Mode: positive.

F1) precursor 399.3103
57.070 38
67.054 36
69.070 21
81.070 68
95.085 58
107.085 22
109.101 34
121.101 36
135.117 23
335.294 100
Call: Formula C23H42O5 ([M+H]+), rings plus double bonds: 3. No structure assigned. RT = 3.3 min.
Fragment ions: 57.070 C4H9+ | 67.054 C5H7+ | 69.070 C5H9+ | 81.070 C6H9+ | 95.085 C7H11+ | 107.085 C8H11+ | 109.101 C8H13+ | 121.101 C9H13+ | 135.117 C10H15+ | 335.294 C22H39O2+ (CH2O2 + H2O lost)

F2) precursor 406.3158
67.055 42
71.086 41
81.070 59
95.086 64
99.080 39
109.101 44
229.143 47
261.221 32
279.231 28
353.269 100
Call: Ion C21H44NO6+, likely [M+NH4]+ of C21H40O6; structure open. Estimated probability 0.97. RT = 3.2 min.
Fragment ions: 67.055 C5H7+ | 71.086 C5H11+ | 81.070 C6H9+ | 95.086 C7H11+ | 99.080 C6H11O+ | 109.101 C8H13+ | 261.221 C18H29O+ (C3H15NO5 lost) | 279.231 C18H31O2+ (C3H13NO4 lost) | 353.269 C21H37O4+ (2 H2O + NH3 lost)

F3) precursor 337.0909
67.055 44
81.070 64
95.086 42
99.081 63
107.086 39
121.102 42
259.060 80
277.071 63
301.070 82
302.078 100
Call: Best ion formula, uncertain: C16H17O8+. Estimated probability 0.57. RT = 3.2 min.
Fragment ions: 67.055 C5H7+ | 81.070 C6H9+ | 95.086 C7H11+ | 99.081 C6H11O+ | 107.086 C8H11+ | 121.102 C9H13+ | 259.060 C14H11O5+ (C2H6O3 lost) | 277.071 C14H13O6+ (C2H4O2 lost) | 301.070 C16H13O6+ (2 H2O lost) | 302.078 C16H14O6+•

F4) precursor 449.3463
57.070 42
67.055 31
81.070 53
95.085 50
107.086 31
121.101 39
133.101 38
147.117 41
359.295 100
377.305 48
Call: The ion is C24H49O7+. Another ion of the same compound would help confirm this. Estimated probability 0.95. RT = 3.1 min.
Fragment ions: 57.070 C4H9+ | 67.055 C5H7+ | 81.070 C6H9+ | 95.085 C7H11+ | 107.086 C8H11+ | 121.101 C9H13+ | 133.101 C10H13+ | 147.117 C11H15+ | 359.295 C24H39O2+ (H10O5 lost) | 377.305 C24H41O3+ (H8O4 lost)

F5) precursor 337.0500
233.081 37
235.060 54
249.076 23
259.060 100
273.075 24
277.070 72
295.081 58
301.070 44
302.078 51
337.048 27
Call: No confident match or formula. RT = 3.2 min

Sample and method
Source given for the study: environmental samples
Mass spectrometer: Q Exactive
Study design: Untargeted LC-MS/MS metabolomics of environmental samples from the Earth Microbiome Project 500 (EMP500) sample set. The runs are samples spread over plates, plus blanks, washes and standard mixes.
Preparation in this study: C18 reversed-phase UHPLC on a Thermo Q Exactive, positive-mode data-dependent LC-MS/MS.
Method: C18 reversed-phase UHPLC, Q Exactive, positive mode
Data set: EMP 500 Metabolomics
